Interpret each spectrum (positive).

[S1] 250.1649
strong (>30%): 232.1546 [C11H22NO4+]
medium (5-30%): 250.1653 [C11H24NO5+ (precursor)] 222.0439 214.1440 [C11H20NO3+] 176.0920 [C7H14NO4+] 100.1127 [C6H14N+]
weak (<5%): 240.0543 166.1229 [C10H16NO+]
Assignment: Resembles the [M+H]+ spectrum of *NC(C=O)C(O)C(O)C(O)CO with * = one 10:1 alkyl chain (m/z 318.2275); the precursor differs by -C5H8. That gives C11H23NO5 ([M+H]+). The scaffold is a hypothesis. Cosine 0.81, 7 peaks. Retention 50 s.

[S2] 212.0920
strong (>30%): 212.0916 [C10H14NO4+ (precursor)] 184.0971 [C9H14NO3+]
medium (5-30%): 195.0768 194.0814 [C10H12NO3+] 166.0864 [C9H12NO2+] 152.0709 [C8H10NO2+] 138.0916 [C8H12NO+] 126.0551 [C6H8NO2+] 114.0556 [C5H8NO2+]
weak (<5%): 125.0713
Assignment: The ion is C10H14NO4+. Retention 100 s.

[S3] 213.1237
strong (>30%): 213.1236 [C10H17N2O3+ (precursor)] 195.1130 [C10H15N2O2+] 177.1024 [C10H13N2O+]
medium (5-30%): 185.1004 159.0918 [C10H11N2+] 149.1074 [C9H13N2+] 147.0918 [C9H11N2+] 133.0762 [C8H9N2+] 121.0764 [C7H9N2+]
weak (<5%): 165.1025 [C9H13N2O+]
Assignment: The ion is C10H17N2O3+. Likely class: Diazines. Retention 79 s.

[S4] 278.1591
strong (>30%): 278.1592 [C12H24NO6+ (precursor)] 260.1494 [C12H22NO5+] 242.1388 [C12H20NO4+]
medium (5-30%): 214.1440 [C11H20NO3+] 190.1229 166.1229 [C10H16NO+] 128.0709 [C6H10NO2+] 118.0867 [C5H12NO2+] 111.0445 [C6H7O2+] 96.0450 [C5H6NO+]
Assignment: Best ion formula, uncertain: C12H24NO6+. Retention 96 s.

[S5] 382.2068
strong (>30%): 364.1968 [C16H30NO8+] 202.1440 [C10H20NO3+]
medium (5-30%): 382.2064 [C16H32NO9+ (precursor)] 232.1545 [C11H22NO4+] 220.1547 [C10H22NO4+] 184.1335 [C10H18NO2+] 146.0814 [C6H12NO3+] 127.0394 [C6H7O3+] 85.0291 [C4H5O2+]
weak (<5%): 166.1227
Assignment: Ion C16H32NO9+, likely [M+H]+ of C16H31NO9; structure open. Likely class: Organooxygen compounds. Retention 58 s.

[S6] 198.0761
strong (>30%): 198.0764 [C9H12NO4+ (precursor)]
medium (5-30%): 180.0656 [C9H10NO3+] 170.0814 [C8H12NO3+] 152.0708 [C8H10NO2+] 124.0760 [C7H10NO+] 116.0710 [C5H10NO2+] 114.0554 [C5H8NO2+]
weak (<5%): 180.1007 152.1067 112.0398 [C5H6NO2+]
Assignment: The ion is C9H12NO4+. Retention 56 s.
Candidates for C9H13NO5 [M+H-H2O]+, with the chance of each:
Succinyl-L-proline, O=C(O)CCC(=O)N1CCCC1C(=O)O, p=0.19
none of these, p=0.81

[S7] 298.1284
strong (>30%): 280.1180 [C14H18NO5+] 262.1074 [C14H16NO4+] 234.1125 [C13H16NO3+] 120.0811 [C8H10N+]
medium (5-30%): 252.1230 [C13H18NO4+] 216.1020 [C13H14NO2+] 166.0863 [C9H12NO2+] 144.0808 [C10H10N+] 132.0809 [C9H10N+] 131.0578
Assignment: Level 3: related to the [M+H]+ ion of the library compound, O=CC(NC(Cc1ccccc1)C(=O)O)C(O)C(O)C(O)CO, with -CH2O (-30.0106 Da). That gives C14H19NO6 ([M+H]+). The formula is firmer than the structure. Retention 55 s.

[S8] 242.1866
strong (>30%): 242.1868 [C12H24N3O2+ (precursor)] 225.1600 [C12H21N2O2+]
medium (5-30%): 224.0918 197.1652 [C11H21N2O+] 178.0860 141.1024 [C7H13N2O+] 113.0214 111.0445 [C6H7O2+] 86.0972 [C5H12N+] 84.0815 [C5H10N+]
Assignment: Ion C12H24N3O2+, likely [M+H]+ of C12H23N3O2; structure open. Retention 88 s.
Candidates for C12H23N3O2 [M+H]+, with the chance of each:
3-(4-aminobutyl)-6-(2-methylpropyl)piperazine-2,5-dione, CC(C)CC1NC(=O)C(CCCCN)NC1=O, p=0.40
3-(4-aminobutyl)-6-[(2S)-butan-2-yl]piperazine-2,5-dione, CCC(C)C1NC(=O)C(CCCCN)NC1=O (in silico), p=0.10
none of these, p=0.50

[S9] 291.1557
strong (>30%): 132.0658 [C5H10NO3+] 86.0607 [C4H8NO+]
medium (5-30%): 291.1557 [C12H23N2O6+ (precursor)] 273.1457 [C12H21N2O5+] 245.1497 [C11H21N2O4+] 132.1021 [C6H14NO2+] 114.0553 [C5H8NO2+] 102.0555 [C4H8NO2+] 86.0970 [C5H12N+] 84.0814 [C5H10N+]
Assignment: Ion C12H23N2O6+, likely [M+H]+ of C12H22N2O6; structure open. Likely class: Carboxylic acids and derivatives. Retention 93 s.
Candidates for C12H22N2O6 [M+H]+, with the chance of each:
CCC(C)C(NC(=O)CNC(C(=O)O)C(C)O)C(=O)O (in silico), p=0.07
CC(C)CC(NC(=O)CNC(C(=O)O)C(C)O)C(=O)O (in silico), p=0.06
none of these, p=0.87

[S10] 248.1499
strong (>30%): 230.1389 [C11H20NO4+] 212.1283 [C11H18NO3+]
medium (5-30%): 248.1496 [C11H22NO5+ (precursor)] 174.0763 [C7H12NO4+] 156.0657 142.0500 130.1229 [C7H16NO+]
Assignment: Ion C11H22NO5+, likely [M+H]+ of C11H21NO5; structure open. Retention 75 s.

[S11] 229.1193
strong (>30%): 212.0919 [C10H14NO4+] 184.0970 [C9H14NO3+]
medium (5-30%): 116.0710 [C5H10NO2+] 114.0553 [C5H8NO2+] 86.0607 [C4H8NO+]
weak (<5%): 229.1220
Assignment: Ion C10H17N2O4+, likely [M+H]+ of C10H16N2O4; structure open. Likely class: Carboxylic acids and derivatives. Retention 65 s.
Candidates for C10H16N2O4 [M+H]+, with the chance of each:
NC(=O)CCCC(=O)N1CCCC1C(=O)O (in silico), p=0.21
none of these, p=0.79

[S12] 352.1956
strong (>30%): 334.1863 [C15H28NO7+] 202.1440 [C10H20NO3+]
medium (5-30%): 352.1946 [C15H30NO8+ (precursor)] 316.1759 [C15H26NO6+] 298.1670 [C15H24NO5+] 220.1548 [C10H22NO4+] 190.0500 [C10H8NO3+] 184.1335 [C10H18NO2+] 146.0812 [C6H12NO3+] 100.1126 [C6H14N+]
Assignment: Ion C15H30NO8+, likely [M+H]+ of C15H29NO8; structure open. Retention 75 s.

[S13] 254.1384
strong (>30%): 236.1283 [C13H18NO3+] 105.0704 [C8H9+]
medium (5-30%): 254.1393 [C13H20NO4+ (precursor)] 237.1598 236.0942 140.0345 134.0967 [C9H12N+]
weak (<5%): 208.0957 176.1070 164.1071 [C10H14NO+]
Assignment: Level 3: related to the [M+H]+ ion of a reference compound, OCC(O)C(O)C(O)CNCCc1ccccc1, with -H2 (-2.0157 Da). Ion C13H20NO4+, neutral C13H19NO4. Probably two fewer hydrogens (one more ring or double bond); the site is not known. The link is tentative. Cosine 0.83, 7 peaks. Retention 79 s.

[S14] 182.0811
strong (>30%): 182.0811 [C9H12NO3+ (precursor)] 136.0759 [C8H10NO+]
medium (5-30%): 164.0706 [C9H10NO2+] 154.0864 [C8H12NO2+] 126.0553 [C6H8NO2+] 108.0449 [C6H6NO+]
weak (<5%): 165.0550 [C9H9O3+] 140.0709 [C7H10NO2+] 122.0604 [C7H8NO+] 112.0761 [C6H10NO+]
Assignment: The ion is C9H12NO3+. Retention 67 s.

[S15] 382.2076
strong (>30%): 364.1967 [C16H30NO8+] 202.1440 [C10H20NO3+]
medium (5-30%): 382.2067 [C16H32NO9+ (precursor)] 220.1547 [C10H22NO4+] 146.0814 [C6H12NO3+] 127.0393 [C6H7O3+] 85.0291 [C4H5O2+]
weak (<5%): 232.1546 [C11H22NO4+] 184.1334 [C10H18NO2+]
Assignment: Ion C16H32NO9+, likely [M+H]+ of C16H31NO9; structure open. Likely class: Organooxygen compounds. Retention 86 s.

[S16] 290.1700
strong (>30%): 272.1613 [C12H22N3O4+] 159.0766 [C6H11N2O3+] 143.1181 [C7H15N2O+] 132.1022 [C6H14NO2+] 131.0818 [C5H11N2O2+] 113.0715 [C5H9N2O+] 86.0971 [C5H12N+]
medium (5-30%): 171.1130 [C8H15N2O2+] 86.0607 [C4H8NO+] 84.0815 [C5H10N+]
Assignment: Ion C12H24N3O5+, likely [M+H]+ of C12H23N3O5; structure open. Likely class: Carboxylic acids and derivatives. Retention 76 s.
Candidates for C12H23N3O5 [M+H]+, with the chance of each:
Gly-Thr-Leu, CC(C)CC(NC(=O)C(NC(=O)CN)C(C)O)C(=O)O, p=0.12
Ser-Ala-Leu, CC(C)CC(NC(=O)C(C)NC(=O)C(N)CO)C(=O)O, p=0.03
none of these, p=0.85

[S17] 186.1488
strong (>30%): 186.1491 [C10H20NO2+ (precursor)] 142.1229 [C8H16NO+] 126.0553
medium (5-30%): 144.0657 140.0708 130.0866 [C6H12NO2+] 98.0607 [C5H8NO+] 86.0971 [C5H12N+] 86.0607 [C4H8NO+] 84.0451 [C4H6NO+]
Assignment: The ion is C10H20NO2+. Retention 42 s.

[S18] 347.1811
strong (>30%): 329.1723 [C15H25N2O6+] 311.1606 [C15H23N2O5+] 293.1497 [C15H21N2O4+] 186.1126 [C9H16NO3+]
medium (5-30%): 217.9922 215.1393 [C10H19N2O3+] 150.0916 [C9H12NO+] 116.0711 [C5H10NO2+] 86.0970 [C5H12N+] 84.0813 [C5H10N+]
Assignment: Ion C15H27N2O7+, likely [M+H]+ of C15H26N2O7; structure open. Retention 96 s.

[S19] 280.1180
strong (>30%): 280.1178 [C14H18NO5+ (precursor)] 262.1076 [C14H16NO4+] 234.1126 [C13H16NO3+] 120.0812 [C8H10N+]
medium (5-30%): 216.1023 [C13H14NO2+] 200.0708 [C12H10NO2+] 132.0811 [C9H10N+] 131.0579 116.0710 [C5H10NO2+] 91.0548 [C7H7+]
Assignment: Best ion formula, uncertain: C14H18NO5+. Retention 94 s.

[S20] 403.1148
strong (>30%): 403.1148 [C19H19N2O8+ (precursor)] 339.0978 [C18H15N2O5+] 178.0501 [C9H8NO3+] 162.0551 [C9H8NO2+]
medium (5-30%): 385.1031 [C19H17N2O7+] 294.0763 [C17H12NO4+] 280.0847 [C16H12N2O3+•] 204.0658 [C11H10NO3+] 198.0763 [C9H12NO4+] 134.0968 [C9H12N+]
Assignment: Ion C19H19N2O8+, likely [M+H]+ of C19H18N2O8; structure open. Likely class: Carboxylic acids and derivatives. Retention 66 s.

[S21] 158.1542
strong (>30%): 158.1540 [C9H20NO+ (precursor)] 88.0763 [C4H10NO+]
medium (5-30%): 140.1435 [C9H18N+] 116.0709 112.0761
weak (<5%): 140.0707 84.0814 [C5H10N+]
Assignment: Ion C9H20NO+, likely [M+H]+ of C9H19NO; structure open. Retention 67 s.
Candidates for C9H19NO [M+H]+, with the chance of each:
N-pentylbutanamide, CCCCCNC(=O)CCC, p=0.10
none of these, p=0.90

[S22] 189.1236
strong (>30%): 143.1180 [C7H15N2O+] 132.1021 [C6H14NO2+] 86.0970 [C5H12N+]
medium (5-30%): 75.0560 [C2H7N2O+]
weak (<5%): 189.1236 [C8H17N2O3+ (precursor)]
Assignment: The ion is C8H17N2O3+. Likely class: Carboxylic acids and derivatives. Retention 55 s.

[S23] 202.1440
strong (>30%): 202.1440 [C10H20NO3+ (precursor)] 184.1335 [C10H18NO2+] 116.0710 [C5H10NO2+]
medium (5-30%): 184.0973 156.1022 [C8H14NO2+] 146.0814 [C6H12NO3+] 138.0915 [C8H12NO+] 130.1230 [C7H16NO+] 128.0710 [C6H10NO2+] 114.0554 [C5H8NO2+]
Assignment: The ion is C10H20NO3+. Retention 85 s.

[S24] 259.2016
strong (>30%): 259.2016 [C13H27N2O3+ (precursor)] 130.0866 [C6H12NO2+] 84.0815 [C5H10N+]
medium (5-30%): 196.1698 [C12H22NO+] 116.0711 [C5H10NO2+]
weak (<5%): 242.1753 [C13H24NO3+] 86.0971 [C5H12N+]
Assignment: Level 3: related to the [M+H]+ ion of Lys-C8:0, CCCCCCCC(=O)NC(CCCCN)C(=O)O, with -CH2 (-14.0157 Da). That gives C13H26N2O3 ([M+H]+). Most simply one CH2 fewer (demethylated form or lower homolog), position undetermined. The link is tentative. Retention 83 s.

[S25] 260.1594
strong (>30%): 243.1342 [C11H19N2O4+] 242.1515 [C11H20N3O3+] 214.1438 197.1287 [C10H17N2O2+] 157.1337 [C8H17N2O+] 143.1181 [C7H15N2O+] 86.0971 [C5H12N+]
medium (5-30%): 132.1022 [C6H14NO2+] 84.0451 [C4H6NO+] 83.0610 [C4H7N2+]
Assignment: Ion C11H22N3O4+, likely [M+H]+ of C11H21N3O4; structure open. Likely class: Carboxylic acids and derivatives. Retention 49 s.
Candidates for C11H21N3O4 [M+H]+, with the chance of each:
Gln-Ile, CCC(C)C(NC(=O)C(N)CCC(N)=O)C(=O)O, p=0.10
Gln-Leu, CC(C)CC(NC(=O)C(N)CCC(N)=O)C(=O)O, p=0.06
none of these, p=0.84

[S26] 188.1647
strong (>30%): 188.1646 [C10H22NO2+ (precursor)] 144.1385 [C8H18NO+]
medium (5-30%): 170.1542 [C10H20NO+] 170.1178 170.0636 142.1229 [C8H16NO+] 130.1229 [C7H16NO+] 114.0554 88.0764 [C4H10NO+] 84.0451 [C4H6NO+]
Assignment: The ion is C10H22NO2+. Retention 100 s.

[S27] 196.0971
strong (>30%): 196.0971 [C10H14NO3+ (precursor)] 96.0450 [C5H6NO+]
medium (5-30%): 179.1181 178.0862 [C10H12NO2+] 168.1021 [C9H14NO2+] 150.0915 [C9H12NO+] 150.0552 [C8H8NO2+]
weak (<5%): 168.0655 [C8H10NO3+] 136.0759 [C8H10NO+] 122.0606 [C7H8NO+]
Assignment: The ion is C10H14NO3+. Retention 65 s.

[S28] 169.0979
strong (>30%): 169.0973 [C8H13N2O2+ (precursor)] 151.0868 [C8H11N2O+] 133.0763 [C8H9N2+]
medium (5-30%): 121.0764 [C7H9N2+] 109.0653 [C7H9O+]
weak (<5%): 151.0395 139.0867 [C7H11N2O+] 128.0195 82.0658 [C5H8N+]
Assignment: Ion C8H13N2O2+, likely [M+H]+ of C8H12N2O2; structure open. Retention 61 s.
Candidates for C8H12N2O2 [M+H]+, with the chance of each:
2-[5-(2-hydroxyethyl)pyrazin-2-yl]ethanol, OCCc1cnc(CCO)cn1, p=0.34
2-[3-(2-hydroxyethyl)pyrazin-2-yl]ethanol, OCCc1nccnc1CCO, p=0.25
none of these, p=0.41

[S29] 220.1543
strong (>30%): 202.1438 [C10H20NO3+] 90.0555 [C3H8NO2+]
medium (5-30%): 220.1530 [C10H22NO4+ (precursor)] 202.1078 184.0969 146.0812 [C6H12NO3+] 124.0759 [C7H10NO+] 116.0345 [C4H6NO3+] 103.0758 [C5H11O2+] 98.0241 [C4H4NO2+]
Assignment: The ion is C10H22NO4+. Retention 76 s.

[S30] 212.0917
strong (>30%): 212.0912 [C10H14NO4+ (precursor)] 184.0971 [C9H14NO3+]
medium (5-30%): 195.0767 194.0809 [C10H12NO3+] 166.0981 166.0863 [C9H12NO2+] 140.0709 [C7H10NO2+] 126.0553 [C6H8NO2+] 125.0712 87.0447 [C4H7O2+]
Assignment: The ion is C10H14NO4+. Retention 57 s.

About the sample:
Source: Mus musculus
Acquired on: Q Exactive
Study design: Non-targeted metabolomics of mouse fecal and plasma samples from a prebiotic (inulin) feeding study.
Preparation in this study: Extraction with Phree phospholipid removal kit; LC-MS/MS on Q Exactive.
Extract: Phree phospholipid removal kit
Material: feces
Treatment: inulin prebiotic
Study: Plasma and Fecal Samples
Accession: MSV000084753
